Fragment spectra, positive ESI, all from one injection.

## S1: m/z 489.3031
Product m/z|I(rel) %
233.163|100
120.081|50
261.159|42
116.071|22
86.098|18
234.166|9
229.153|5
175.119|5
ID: The ion is C26H41N4O5+. Likely class: Polypeptides. Estimated probability 1.00. Retention time: 4.1 min.
Fragment ions: 261.159: C15H21N2O2+; 175.119: C6H15N4O2+; 120.081: C8H10N+; 116.071: C5H10NO2+

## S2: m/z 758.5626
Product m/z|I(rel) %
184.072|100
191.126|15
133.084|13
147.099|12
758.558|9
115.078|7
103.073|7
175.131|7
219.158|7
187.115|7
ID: PC 34:2, C42H80NO8P, [M+H]+; phosphatidylcholine by its class-specific fragments. Only the total of carbons and double bonds is known. Retention time: 9.5 min.
Fragment ions: 219.158: C11H23O4+; 184.072: C5H15NO4P+

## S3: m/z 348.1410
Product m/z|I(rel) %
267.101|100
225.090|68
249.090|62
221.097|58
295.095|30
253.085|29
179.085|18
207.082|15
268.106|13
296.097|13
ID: C18H22NO6+; most likely C18H18O6 as [M+NH4]+. No structure assigned. Estimated probability 0.92. Retention time: 4.1 min.
Fragment ions: 295.095: C18H15O4+ loss of 2 H2O + NH3; 267.101: C17H15O3+ loss of CH7NO3; 253.085: C16H13O3+ loss of C2H9NO3; 249.090: C17H13O2+ loss of CH9NO4; 225.090: C15H13O2+ loss of C3H9NO4; 221.097: C16H13O+ loss of C2H9NO5; 207.082: C15H11O+ loss of C3H11NO5; 179.085: C14H11+ loss of C4H11NO6

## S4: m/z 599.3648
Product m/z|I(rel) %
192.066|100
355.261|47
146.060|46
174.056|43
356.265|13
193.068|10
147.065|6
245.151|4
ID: C34H51N2O7+; most likely C34H47NO7 as [M+NH4]+. No structure assigned. Likely class: Steroids and steroid derivatives. Estimated probability 0.95. Retention time: 6.4 min.
Ranked candidates for C34H47NO7 [M+NH4]+: CC(CCC(=O)O)C1CCC2C3C(O)CC4CC(OC(=O)CC5C(=O)Nc6ccccc65)CCC4(C)C3CC(O)C12C (in silico): 0.15; other: 0.85
Fragment ions: 355.261: C19H35N2O4+; 245.151: C11H21N2O4+; 192.066: C10H10NO3+; 174.056: C10H8NO2+; 146.060: C9H8NO+

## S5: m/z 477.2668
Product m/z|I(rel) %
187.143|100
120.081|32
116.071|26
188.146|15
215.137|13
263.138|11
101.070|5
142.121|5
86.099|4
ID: C24H37N4O6+; most likely C24H36N4O6 as [M+H]+. No structure assigned. Likely class: Polypeptides. Estimated probability 0.98. Retention time: 3.7 min.
Ranked candidates for C24H36N4O6 [M+H]+: CCC(C)C(NC(=O)C(N)C(C)O)C(=O)NC(Cc1ccccc1)C(=O)N1CCCC1C(=O)O (in silico): 0.13; CC(C)CC(NC(=O)C(N)C(C)O)C(=O)NC(Cc1ccccc1)C(=O)N1CCCC1C(=O)O (in silico): 0.08; other: 0.79
Fragment ions: 263.138: C14H19N2O3+; 187.143: C9H19N2O2+; 120.081: C8H10N+; 116.071: C5H10NO2+; 101.070: C4H9N2O+

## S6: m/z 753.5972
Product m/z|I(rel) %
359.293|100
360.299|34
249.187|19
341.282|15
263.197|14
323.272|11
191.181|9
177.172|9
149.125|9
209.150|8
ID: The ion is C48H81O6+. Estimated probability 0.98. Retention time: 7.3 min.
Fragment ions: 359.293: C24H39O2+; 341.282: C24H37O+; 323.272: C24H35+; 249.187: C16H25O2+; 191.181: C14H23+

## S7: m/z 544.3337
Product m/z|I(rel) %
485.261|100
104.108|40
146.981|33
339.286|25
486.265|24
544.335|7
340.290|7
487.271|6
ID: Level 3: C26H52NO7P | [M+Na]+ | LPC 18:1 or isomer. The chain is known only by its carbons and double bonds. Belongs to lysophosphatidylcholine. Retention time: 6.8 min.
Fragment ions: 544.335: C26H52NNaO7P+ precursor; 485.261: C23H43NaO7P+ loss of C3H9N; 339.286: C19H40NaO3+; 146.981: C2H5NaO4P+; 104.108: C5H14NO+

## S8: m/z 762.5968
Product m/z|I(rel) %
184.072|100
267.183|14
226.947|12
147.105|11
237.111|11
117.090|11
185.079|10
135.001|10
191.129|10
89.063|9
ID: Level 3: PC 34:0 | C42H84NO8P | [M+H]+. Retention time: 10.2 min.
Fragment ions: 237.111: C13H17O4+; 191.129: C9H19O4+; 117.090: C6H13O2+

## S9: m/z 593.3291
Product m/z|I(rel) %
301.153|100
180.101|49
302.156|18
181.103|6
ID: The ion is C33H45N4O6+. Likely class: Tetrapyrroles and derivatives. Estimated probability 1.00. Retention time: 7.2 min.
Fragment ions: 180.101: C10H14NO2+

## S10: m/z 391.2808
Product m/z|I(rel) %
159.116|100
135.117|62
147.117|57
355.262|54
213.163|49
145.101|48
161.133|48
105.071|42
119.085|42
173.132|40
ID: The ion is C24H39O4+. Likely class: Steroids and steroid derivatives. Estimated probability 1.00. Retention time: 5.0 min.
Fragment ions: 355.262: C24H35O2+ loss of 2 H2O; 213.163: C16H21+ loss of C8H18O4; 173.132: C13H17+; 161.133: C12H17+; 159.116: C12H15+; 147.117: C11H15+; 145.101: C11H13+; 135.117: C10H15+; 119.085: C9H11+; 105.071: C8H9+

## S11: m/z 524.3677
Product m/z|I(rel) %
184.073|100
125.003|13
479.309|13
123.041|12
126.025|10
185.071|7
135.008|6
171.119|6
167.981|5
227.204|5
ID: The ion is C26H55NO7P+. Likely class: Glycerophospholipids. Estimated probability 0.97. Retention time: 7.2 min.
Fragment ions: 184.073: C5H15NO4P+

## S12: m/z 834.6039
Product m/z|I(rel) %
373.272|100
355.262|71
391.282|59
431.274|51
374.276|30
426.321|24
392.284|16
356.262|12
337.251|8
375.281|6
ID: The ion is C48H84NO10+. Likely class: Steroids and steroid derivatives. Estimated probability 0.97. Retention time: 5.2 min.
Fragment ions: 431.274: C33H35+; 426.321: C24H44NO5+; 391.282: C24H39O4+; 373.272: C24H37O3+; 355.262: C24H35O2+; 337.251: C24H33O+

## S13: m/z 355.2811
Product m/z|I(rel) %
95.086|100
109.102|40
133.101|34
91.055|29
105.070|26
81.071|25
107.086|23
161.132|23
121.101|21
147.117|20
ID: C21H39O4+; most likely C21H38O4 as [M+H]+. No structure assigned. Likely class: Fatty Acyls. Estimated probability 0.98. Retention time: 7.8 min.
Fragment ions: 161.132: C12H17+ loss of C9H22O4; 147.117: C11H15+; 133.101: C10H13+; 121.101: C9H13+; 109.102: C8H13+; 107.086: C8H11+; 105.070: C8H9+; 95.086: C7H11+; 91.055: C7H7+; 81.071: C6H9+

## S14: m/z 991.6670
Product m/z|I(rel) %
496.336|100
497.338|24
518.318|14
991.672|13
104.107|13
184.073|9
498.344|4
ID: The ion is C48H101N2O14P2+. Likely class: Glycerophospholipids. Estimated probability 0.97. Retention time: 6.6 min.
Fragment ions: 991.672: C48H101N2O14P2+ precursor; 184.073: C5H15NO4P+; 104.107: C5H14NO+

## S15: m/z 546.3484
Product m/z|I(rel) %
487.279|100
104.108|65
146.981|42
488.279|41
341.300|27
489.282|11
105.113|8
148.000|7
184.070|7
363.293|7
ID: Tentative: LPC 18:0 (C26H54NO7P, [M+Na]+). Branching and the place of the chain on the backbone are not determined. Belongs to lysophosphatidylcholine. Retention time: 7.2 min.
Fragment ions: 487.279: C23H45NaO7P+ loss of C3H9N; 146.981: C2H5NaO4P+; 104.108: C5H14NO+

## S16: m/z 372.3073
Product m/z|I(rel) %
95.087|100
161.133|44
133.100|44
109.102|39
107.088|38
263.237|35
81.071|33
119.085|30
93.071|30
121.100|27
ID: C21H38O4, [M+NH4]+: MG 18:2 or an isomer (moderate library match). (monoacylglycerol). Retention time: 7.8 min.
Fragment ions: 263.237: C18H31O+ loss of C3H11NO3; 161.133: C12H17+; 133.100: C10H13+; 119.085: C9H11+; 109.102: C8H13+; 95.087: C7H11+; 93.071: C7H9+; 81.071: C6H9+

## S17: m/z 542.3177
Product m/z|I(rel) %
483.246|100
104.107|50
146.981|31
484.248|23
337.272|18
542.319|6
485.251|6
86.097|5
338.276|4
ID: The ion is C26H50NNaO7P+. Likely class: Glycerophospholipids. Estimated probability 0.99. Retention time: 6.4 min.
Fragment ions: 542.319: C26H50NNaO7P+ precursor; 483.246: C23H41NaO7P+ loss of C3H9N; 146.981: C2H5NaO4P+; 104.107: C5H14NO+; 86.097: C5H12N+

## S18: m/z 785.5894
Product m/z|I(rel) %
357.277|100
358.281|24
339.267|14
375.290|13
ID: The ion is C48H81O8+. Likely class: Steroids and steroid derivatives. Estimated probability 1.00. Retention time: 5.8 min.
Ranked candidates for C24H40O4 [2M+H]+: ChenoDeoxyCholic acid, CC(CCC(=O)O)C1CCC2C3C(O)CC4CC(O)CCC4(C)C3CCC12C: 0.30; Hyodeoxycholic acid, CC(CCC(=O)O)C1CCC2C3CC(O)C4CC(O)CCC4(C)C3CCC12C: 0.06; other: 0.64
Fragment ions: 375.290: C24H39O3+; 357.277: C24H37O2+; 339.267: C24H35O+

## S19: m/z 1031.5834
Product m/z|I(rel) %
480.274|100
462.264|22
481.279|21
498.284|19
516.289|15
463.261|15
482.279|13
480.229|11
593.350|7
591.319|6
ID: The ion is C52H91N2O14S2+. Likely class: Steroids and steroid derivatives. Estimated probability 1.00. Retention time: 4.4 min.
Ranked candidates for C26H45NO7S [2M+H]+: Taurocholic acid, CC(CCC(=O)NCCS(=O)(=O)O)C1CCC2C3C(O)CC4CC(O)CCC4(C)C3CC(O)C12C: 0.20; taurohyocholic acid, CC(CCC(=O)NCCS(=O)(=O)O)C1CCC2C3C(O)C(O)C4CC(O)CCC4(C)C3CCC12C: 0.09; other: 0.71
Fragment ions: 516.289: C36H38NO2+

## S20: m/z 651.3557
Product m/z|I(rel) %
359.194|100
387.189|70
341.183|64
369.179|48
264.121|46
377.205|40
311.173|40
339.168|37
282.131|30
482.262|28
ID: C32H51N4O10+; most likely C32H50N4O10 as [M+H]+. No structure assigned. Likely class: Carboxylic acids and derivatives. Estimated probability 0.94. Retention time: 4.0 min.
Ranked candidates for C32H50N4O10 [M+H]+: CC(C)CC(NC(=O)C(Cc1ccccc1)NCC(=O)C(O)C(O)C(O)CO)C(=O)NC(CC(C)C)C(=O)N1CCCC1C(=O)O (in silico): 0.18; other: 0.82

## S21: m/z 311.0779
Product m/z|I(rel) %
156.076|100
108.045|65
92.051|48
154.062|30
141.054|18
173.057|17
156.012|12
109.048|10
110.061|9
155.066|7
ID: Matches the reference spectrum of Sulfadimethoxine. Formula C12H14N4O4S, ion [M+H]+, structure COc1cc(NS(=O)(=O)c2ccc(N)cc2)nc(OC)n1. The isomer Sulfadoxine (COc1ncnc(NS(=O)(=O)c2ccc(N)cc2)c1OC) fits about as well. (Benzene and substituted derivatives). Retention time: 4.3 min.
Fragment ions: 156.076: C6H10N3O2+ loss of C6H5NO2S; 156.012: C6H6NO2S+ loss of C6H9N3O2; 154.062: C6H8N3O2+ loss of C6H7NO2S; 108.045: C6H6NO+; 92.051: C6H6N+

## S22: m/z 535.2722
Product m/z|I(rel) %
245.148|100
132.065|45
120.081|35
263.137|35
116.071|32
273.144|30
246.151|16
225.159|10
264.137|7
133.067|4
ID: The ion is C26H39N4O8+. Likely class: Polypeptides. Estimated probability 0.94. Retention time: 3.7 min.
Fragment ions: 273.144: C12H21N2O5+; 245.148: C11H21N2O4+; 225.159: C12H21N2O2+; 132.065: C5H10NO3+; 120.081: C8H10N+; 116.071: C5H10NO2+

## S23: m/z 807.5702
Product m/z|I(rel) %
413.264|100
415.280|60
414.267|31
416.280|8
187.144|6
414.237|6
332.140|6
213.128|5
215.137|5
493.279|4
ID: The ion is C48H80NaO8+. Likely class: Steroids and steroid derivatives. Estimated probability 0.96. Retention time: 5.9 min.
Fragment ions: 415.280: C24H40NaO4+; 413.264: C24H38NaO4+; 213.128: C15H17O+

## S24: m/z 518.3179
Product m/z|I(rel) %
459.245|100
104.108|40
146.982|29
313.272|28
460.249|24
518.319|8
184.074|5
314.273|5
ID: [M+Na]+ of C24H50NO7P. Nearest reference: LPC 16:0; the fit is partial. Class: lysophosphatidylcholine. Retention time: 6.6 min.
Fragment ions: 518.319: C24H50NNaO7P+ precursor; 459.245: C21H41NaO7P+ loss of C3H9N; 313.272: C19H37O3+; 146.982: C2H5NaO4P+; 104.108: C5H14NO+

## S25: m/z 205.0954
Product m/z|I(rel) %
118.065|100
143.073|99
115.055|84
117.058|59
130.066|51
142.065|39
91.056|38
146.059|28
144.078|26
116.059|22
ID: C11H12N2O2, seen as [M+H]+. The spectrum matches Tryptophan, NC(Cc1c[nH]c2ccccc12)C(=O)O (MSI level 2). Belongs to Organoheterocyclic compounds / Indoles and derivatives. Retention time: 2.3 min.
Fragment ions: 146.059: C9H8NO+ loss of C2H5NO; 142.065: C10H8N+ loss of CH5NO2; 130.066: C9H8N+ indolylmethyl (quinolinium); 118.065: C8H8N+ (piece *c1c[nH]c2ccccc12); 115.055: C9H7+ loss of C2H6N2O2; 91.056: C7H7+ loss of C4H6N2O2

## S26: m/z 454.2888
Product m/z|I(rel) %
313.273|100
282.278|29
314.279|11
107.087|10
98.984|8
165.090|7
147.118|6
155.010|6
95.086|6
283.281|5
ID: Level 3: LPE 16:0 | C21H44NO7P | [M+H]+. The spectrum gives chain length, not branching or attachment site. Retention time: 6.6 min.
Fragment ions: 313.273: C19H37O3+ loss of C2H8NO4P; 282.278: C18H36NO+ loss of C3H9O6P; 165.090: C10H13O2+; 155.010: C3H8O5P+; 147.118: C11H15+; 107.087: C8H11+; 98.984: H4O4P+; 95.086: C7H11+

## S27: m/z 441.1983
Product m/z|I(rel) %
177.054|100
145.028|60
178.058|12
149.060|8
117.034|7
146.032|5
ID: Tentative: Diferuloyl putrescine (C24H28N2O6, [M+H]+), COc1cc(C=CC(=O)NCCCCNC(=O)C=Cc2ccc(O)c(OC)c2)ccc1O, or a close isomer. Compound class: Benzenoids / Phenols. Retention time: 4.2 min.
Fragment ions: 177.054: C10H9O3+; 149.060: C9H9O2+; 145.028: C9H5O2+; 117.034: C8H5O+

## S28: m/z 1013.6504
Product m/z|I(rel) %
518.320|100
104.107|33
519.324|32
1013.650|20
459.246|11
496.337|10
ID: The ion is C48H100N2NaO14P2+. Likely class: Glycerophospholipids. Estimated probability 0.99. Retention time: 6.6 min.
Fragment ions: 1013.650: C48H100N2NaO14P2+ precursor; 104.107: C5H14NO+

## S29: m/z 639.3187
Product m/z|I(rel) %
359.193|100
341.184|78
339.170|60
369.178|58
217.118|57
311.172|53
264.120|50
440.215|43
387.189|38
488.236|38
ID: C30H47N4O11+; most likely C30H46N4O11 as [M+H]+. No structure assigned. Estimated probability 0.91. Retention time: 3.3 min.
Ranked candidates for C30H46N4O11 [M+H]+: CC(C)CC(NC(=O)C(Cc1ccccc1)NCC(=O)C(O)C(O)C(O)CO)C(=O)NC(C(=O)N1CCCC1C(=O)O)C(C)O (in silico): 0.15; other: 0.85
Fragment ions: 440.215: C18H34NO11+ loss of C12H13N3; 339.170: C20H23N2O3+; 264.120: C9H18N3O6+; 217.118: C9H17N2O4+

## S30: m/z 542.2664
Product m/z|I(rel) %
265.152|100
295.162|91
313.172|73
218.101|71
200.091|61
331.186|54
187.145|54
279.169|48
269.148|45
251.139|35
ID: C25H40N3O10+; most likely C25H39N3O10 as [M+H]+. No structure assigned. Likely class: Carboxylic acids and derivatives. Estimated probability 0.92. Retention time: 3.4 min.
Ranked candidates for C25H39N3O10 [M+H]+: CC(C)CC(NC(=O)C(NCC(=O)C(O)C(O)C(O)CO)C(C)O)C(=O)NC(Cc1ccccc1)C(=O)O (in silico): 0.18; CCC(C)C(NC(=O)C(NCC(=O)C(O)C(O)C(O)CO)C(C)O)C(=O)NC(Cc1ccccc1)C(=O)O (in silico): 0.03; other: 0.79
Fragment ions: 331.186: C15H27N2O6+; 279.169: C15H23N2O3+; 269.148: C13H21N2O4+; 251.139: C13H19N2O3+; 200.091: C9H14NO4+; 187.145: C9H19N2O2+

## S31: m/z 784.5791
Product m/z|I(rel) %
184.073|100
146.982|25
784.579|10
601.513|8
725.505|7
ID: [M+H]+ of PC 36:3, C44H82NO8P. Estimated probability 0.93. Retention time: 8.4 min.
Fragment ions: 784.579: C44H83NO8P+ precursor; 184.073: C5H15NO4P+

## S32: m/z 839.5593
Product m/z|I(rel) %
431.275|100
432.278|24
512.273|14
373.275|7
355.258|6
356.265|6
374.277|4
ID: The ion is C48H80NaO10+. Likely class: Steroids and steroid derivatives. Estimated probability 1.00. Retention time: 5.0 min.

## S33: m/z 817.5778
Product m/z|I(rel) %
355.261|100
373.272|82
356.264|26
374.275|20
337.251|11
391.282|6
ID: The ion is C48H81O10+. Likely class: Steroids and steroid derivatives. Estimated probability 1.00. Retention time: 5.0 min.
Fragment ions: 391.282: C24H39O4+; 373.272: C24H37O3+; 355.261: C24H35O2+; 337.251: C24H33O+

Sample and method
Sample origin: Mus musculus
MS platform: maXis 4G
Sample metadata: material: feces; treatment: vehicle; extract: methanol-water (7:3)
Title: Bile acids gavage experiment
